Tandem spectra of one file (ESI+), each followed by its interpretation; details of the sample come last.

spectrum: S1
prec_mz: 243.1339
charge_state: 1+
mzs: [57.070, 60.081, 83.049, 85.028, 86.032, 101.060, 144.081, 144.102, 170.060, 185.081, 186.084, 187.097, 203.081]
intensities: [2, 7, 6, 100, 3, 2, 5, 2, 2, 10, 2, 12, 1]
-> The ion is C11H19N2O4+. Observed at 1.3 min.
Peak assignments: 187.097 C9H15O4+ loss of C2H4N2 | 185.081 C9H13O4+ loss of C2H6N2 | 144.081 C10H10N+ loss of CH9NO4 | 85.028 C4H5O2+ | 83.049 C5H7O+ | 60.081 C3H10N+

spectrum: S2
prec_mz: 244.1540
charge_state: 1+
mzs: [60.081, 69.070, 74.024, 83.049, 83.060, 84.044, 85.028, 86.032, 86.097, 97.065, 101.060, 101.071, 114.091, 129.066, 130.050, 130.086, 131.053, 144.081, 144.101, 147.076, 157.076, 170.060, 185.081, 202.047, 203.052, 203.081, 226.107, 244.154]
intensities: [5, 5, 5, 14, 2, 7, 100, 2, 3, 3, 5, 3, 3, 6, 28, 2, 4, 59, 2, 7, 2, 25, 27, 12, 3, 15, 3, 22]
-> CAR 5:1, C12H21NO4, [M+H]+; acylcarnitine by its class-specific fragments. The chain is known only by its carbons and double bonds. Observed at 1.4 min.
Peak assignments: 244.154 precursor | 185.081 C9H13O4+ loss of C3H9N | 144.081 C10H10N+ | 130.050 C5H8NO3+ | 101.060 C5H9O2+ | 85.028 C4H5O2+ | 84.044 C4H6NO+ | 83.049 C5H7O+ | 74.024 C2H4NO2+ | 69.070 C5H9+ | 60.081 C3H10N+

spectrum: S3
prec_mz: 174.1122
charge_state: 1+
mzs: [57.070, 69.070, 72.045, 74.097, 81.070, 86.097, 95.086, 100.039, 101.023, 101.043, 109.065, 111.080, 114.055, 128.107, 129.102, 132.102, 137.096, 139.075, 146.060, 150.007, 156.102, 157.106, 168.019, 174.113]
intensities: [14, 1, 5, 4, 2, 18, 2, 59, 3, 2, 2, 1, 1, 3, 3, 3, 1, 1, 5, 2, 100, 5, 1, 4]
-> C8H16NO3+; most likely C8H15NO3 as [M+H]+. No structure assigned. Observed at 1.4 min.
Peak assignments: 174.113 precursor | 156.102 C8H14NO2+ loss of H2O | 100.039 C4H6NO2+ loss of C4H10O | 86.097 C5H12N+ loss of C3H4O3 | 74.097 C4H12N+ | 72.045 C3H6NO+ | 57.070 C4H9+
Structure candidates for C8H15NO3 [M+H]+, most likely first: 4-(butylamino)-4-oxobutanoic acid, CCCCNC(=O)CCC(=O)O: 0.10 | something else: 0.90

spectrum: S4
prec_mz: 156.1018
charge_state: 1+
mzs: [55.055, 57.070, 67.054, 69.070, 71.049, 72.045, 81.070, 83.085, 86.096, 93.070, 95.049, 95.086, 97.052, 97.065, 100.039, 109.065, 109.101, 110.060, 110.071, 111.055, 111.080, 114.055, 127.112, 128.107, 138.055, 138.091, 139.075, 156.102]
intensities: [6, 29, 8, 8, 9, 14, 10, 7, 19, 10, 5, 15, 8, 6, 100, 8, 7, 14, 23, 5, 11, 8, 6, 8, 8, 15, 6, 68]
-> The ion is C8H14NO2+. Observed at 1.4 min.
Peak assignments: 156.102 precursor | 139.075 C8H11O2+ loss of NH3 | 138.091 C8H12NO+ loss of H2O | 128.107 C7H14NO+ loss of CO | 114.055 C5H8NO2+ loss of C3H6 | 111.080 C7H11O+ loss of CH3NO | 110.060 C6H8NO+ loss of C2H6O | 109.065 C7H9O+ loss of CH5NO | 100.039 C4H6NO2+ loss of C4H8 | 97.065 C6H9O+ loss of C2H5NO | 95.086 C7H11+ loss of CH3NO2 | 95.049 C6H7O+ loss of C2H7NO | 93.070 C7H9+ loss of CH5NO2 | 86.096 C5H12N+ loss of C3H2O2 | 83.085 C6H11+ loss of C2H3NO2 | 81.070 C6H9+ loss of C2H5NO2 | 72.045 C3H6NO+ loss of C5H8O | 71.049 C4H7O+ loss of C4H7NO | 69.070 C5H9+ loss of C3H5NO2 | 67.054 C5H7+ loss of C3H7NO2 | 57.070 C4H9+ loss of C4H5NO2 | 55.055 C4H7+

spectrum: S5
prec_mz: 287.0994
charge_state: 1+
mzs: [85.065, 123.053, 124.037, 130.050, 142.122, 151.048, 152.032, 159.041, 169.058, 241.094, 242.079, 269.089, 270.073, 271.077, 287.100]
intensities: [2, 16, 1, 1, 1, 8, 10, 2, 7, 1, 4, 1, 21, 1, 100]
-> [M+Na]+ of Phenylacetylglutamine (C13H16N2O4); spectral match. NC(=O)CCC(NC(=O)Cc1ccccc1)C(=O)O. Compound class: Organic acids and derivatives / Carboxylic acids and derivatives. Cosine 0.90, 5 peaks. Observed at 1.4 min.
Peak assignments: 287.100 precursor | 270.073 C13H13NNaO4+ loss of NH3 | 169.058 C5H10N2NaO3+ | 152.032 C5H7NNaO3+ | 151.048 C5H8N2NaO2+ | 123.053 C4H8N2NaO+

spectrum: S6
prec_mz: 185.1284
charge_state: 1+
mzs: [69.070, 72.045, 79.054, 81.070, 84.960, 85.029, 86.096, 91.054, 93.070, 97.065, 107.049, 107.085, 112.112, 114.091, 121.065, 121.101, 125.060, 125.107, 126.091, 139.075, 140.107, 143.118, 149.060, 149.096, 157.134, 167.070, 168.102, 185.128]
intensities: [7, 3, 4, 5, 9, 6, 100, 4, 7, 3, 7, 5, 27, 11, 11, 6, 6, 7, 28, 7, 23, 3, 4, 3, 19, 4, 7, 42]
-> The ion is C9H17N2O2+. Observed at 1.7 min.
Peak assignments: 185.128 precursor | 168.102 C9H14NO2+ loss of NH3 | 157.134 C8H17N2O+ loss of CO | 140.107 C8H14NO+ loss of CH3NO | 139.075 C8H11O2+ loss of CH6N2 | 126.091 C7H12NO+ loss of C2H5NO | 125.107 C7H13N2+ loss of C2H4O2 | 125.060 C7H9O2+ loss of C2H8N2 | 121.065 C8H9O+ loss of CH8N2O | 114.091 C6H12NO+ loss of C3H5NO | 112.112 C7H14N+ loss of C2H3NO2 | 107.085 C8H11+ loss of CH6N2O2 | 107.049 C7H7O+ loss of C2H10N2O | 93.070 C7H9+ loss of C2H8N2O2 | 86.096 C5H12N+ loss of C4H5NO2 | 85.029 C4H5O2+ | 81.070 C6H9+ | 79.054 C6H7+ | 69.070 C5H9+

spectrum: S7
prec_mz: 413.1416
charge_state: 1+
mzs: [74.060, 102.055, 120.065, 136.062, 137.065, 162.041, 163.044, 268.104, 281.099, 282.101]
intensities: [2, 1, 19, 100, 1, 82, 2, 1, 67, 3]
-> Putatively N6-Threonylcarbamoyladenosine (C15H20N6O8, [M+H]+): CC(O)C(NC(=O)Nc1ncnc2c1ncn2C1OC(CO)C(O)C1O)C(=O)O. Belongs to Purine nucleosides. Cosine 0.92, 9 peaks. Observed at 1.7 min.
Peak assignments: 281.099 C10H13N6O4+ from *n1cnc2c(NC(=O)NC(C(=O)O)C(C)O)ncnc21 | 162.041 C6H4N5O+ | 136.062 C5H6N5+ protonated adenine | 120.065 C4H10NO3+ from *NC(C(=O)O)C(C)O | 102.055 C4H8NO2+ | 74.060 C3H8NO+

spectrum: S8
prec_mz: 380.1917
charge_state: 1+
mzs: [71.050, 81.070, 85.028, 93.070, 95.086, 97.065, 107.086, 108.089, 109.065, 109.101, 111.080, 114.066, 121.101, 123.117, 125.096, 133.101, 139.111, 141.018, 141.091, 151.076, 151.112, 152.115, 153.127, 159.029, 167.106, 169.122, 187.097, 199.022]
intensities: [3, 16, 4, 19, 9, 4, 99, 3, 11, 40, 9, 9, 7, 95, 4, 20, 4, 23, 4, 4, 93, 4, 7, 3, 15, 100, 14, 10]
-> C16H30NO9+; most likely C16H26O9 as [M+NH4]+. No structure assigned. Observed at 1.8 min.
Peak assignments: 187.097 C9H15O4+ | 169.122 C10H17O2+ | 167.106 C10H15O2+ | 153.127 C10H17O+ | 151.112 C10H15O+ | 141.018 C6H5O4+ | 133.101 C10H13+ | 123.117 C9H15+ | 121.101 C9H13+ | 111.080 C7H11O+ | 109.101 C8H13+ | 109.065 C7H9O+ | 107.086 C8H11+ | 95.086 C7H11+ | 93.070 C7H9+ | 85.028 C4H5O2+ | 81.070 C6H9+

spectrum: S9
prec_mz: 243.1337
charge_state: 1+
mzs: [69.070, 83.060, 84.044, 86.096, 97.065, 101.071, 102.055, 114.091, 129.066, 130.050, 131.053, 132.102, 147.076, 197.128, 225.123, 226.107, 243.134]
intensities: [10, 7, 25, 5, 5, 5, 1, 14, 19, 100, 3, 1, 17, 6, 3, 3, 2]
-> C11H19N2O4+; most likely C11H18N2O4 as [M+H]+. No structure assigned. Likely class: Carboxylic acids and derivatives. Observed at 1.8 min.
Peak assignments: 243.134 precursor | 197.128 C10H17N2O2+ loss of CH2O2 | 147.076 C5H11N2O3+ loss of C6H8O | 130.050 C5H8NO3+ | 129.066 C5H9N2O2+ | 114.091 C6H12NO+ | 101.071 C4H9N2O+ | 97.065 C6H9O+ | 86.096 C5H12N+ | 84.044 C4H6NO+ | 83.060 C4H7N2+ | 69.070 C5H9+

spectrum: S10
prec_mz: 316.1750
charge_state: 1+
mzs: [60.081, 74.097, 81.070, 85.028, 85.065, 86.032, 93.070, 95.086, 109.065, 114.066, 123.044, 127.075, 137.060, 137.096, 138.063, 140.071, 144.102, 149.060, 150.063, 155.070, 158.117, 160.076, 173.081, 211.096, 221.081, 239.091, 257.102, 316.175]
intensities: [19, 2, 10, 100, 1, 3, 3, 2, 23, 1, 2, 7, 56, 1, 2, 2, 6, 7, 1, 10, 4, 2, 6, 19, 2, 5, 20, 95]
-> acylcarnitine; CAR 8:2;O2; C15H25NO6; [M+H]+. Observed at 1.8 min.
Peak assignments: 316.175 precursor | 257.102 C12H17O6+ loss of C3H9N | 239.091 C12H15O5+ loss of C3H11NO | 211.096 C11H15O4+ | 173.081 C8H13O4+ | 158.117 C8H16NO2+ | 155.070 C8H11O3+ | 149.060 C9H9O2+ | 144.102 C7H14NO2+ | 137.060 C8H9O2+ | 127.075 C7H11O2+ | 109.065 C7H9O+ | 85.028 C4H5O2+ | 81.070 C6H9+ | 60.081 C3H10N+

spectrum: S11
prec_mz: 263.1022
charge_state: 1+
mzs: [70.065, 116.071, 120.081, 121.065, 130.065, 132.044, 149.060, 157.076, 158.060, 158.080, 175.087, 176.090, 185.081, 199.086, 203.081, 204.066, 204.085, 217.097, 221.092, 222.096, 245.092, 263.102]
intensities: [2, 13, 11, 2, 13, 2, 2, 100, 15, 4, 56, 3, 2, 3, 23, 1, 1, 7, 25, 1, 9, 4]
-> C13H15N2O4+; most likely C13H14N2O4 as [M+H]+. No structure assigned. Likely class: Indoles and derivatives. Observed at 1.8 min.
Peak assignments: 263.102 precursor | 245.092 C13H13N2O3+ loss of H2O | 221.092 C11H13N2O3+ loss of C2H2O | 217.097 C12H13N2O2+ loss of CH2O2 | 203.081 C11H11N2O2+ loss of C2H4O2 | 175.087 C10H11N2O+ loss of C3H4O3 | 158.060 C10H8NO+ | 157.076 C10H9N2+ | 130.065 C9H8N+ | 120.081 C8H10N+ | 116.071 C5H10NO2+
Structure candidates for C13H14N2O4 [M+H]+, most likely first: CC(=O)N1C(C(=O)O)CC2(O)c3ccccc3NC12: 0.40 | 2-acetamido-3-(2-oxo-1,3-dihydroindol-3-yl)propanoic acid, CC(=O)NC(CC1C(=O)Nc2ccccc21)C(=O)O: 0.16 | something else: 0.44

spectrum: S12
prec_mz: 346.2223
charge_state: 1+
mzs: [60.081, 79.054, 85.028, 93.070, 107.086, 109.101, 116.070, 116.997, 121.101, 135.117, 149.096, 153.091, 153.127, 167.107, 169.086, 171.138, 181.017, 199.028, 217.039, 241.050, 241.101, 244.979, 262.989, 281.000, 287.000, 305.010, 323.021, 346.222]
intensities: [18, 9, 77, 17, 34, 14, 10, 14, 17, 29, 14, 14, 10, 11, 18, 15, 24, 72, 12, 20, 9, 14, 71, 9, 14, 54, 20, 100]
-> [M+H]+ of CAR 10:1;O2, C17H31NO6 (rule-based lipid annotation). Observed at 1.9 min.
Peak assignments: 346.222 precursor | 171.138 C10H19O2+ | 169.086 C9H13O3+ | 167.107 C10H15O2+ | 153.127 C10H17O+ | 153.091 C9H13O2+ | 149.096 C10H13O+ | 135.117 C10H15+ | 121.101 C9H13+ | 116.070 C5H10NO2+ | 109.101 C8H13+ | 107.086 C8H11+ | 93.070 C7H9+ | 85.028 C4H5O2+ | 79.054 C6H7+ | 60.081 C3H10N+

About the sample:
Organism: Homo sapiens
Instrument: Q Exactive
Run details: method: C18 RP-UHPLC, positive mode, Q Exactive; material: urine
Study: IIN - Seed Urine Data
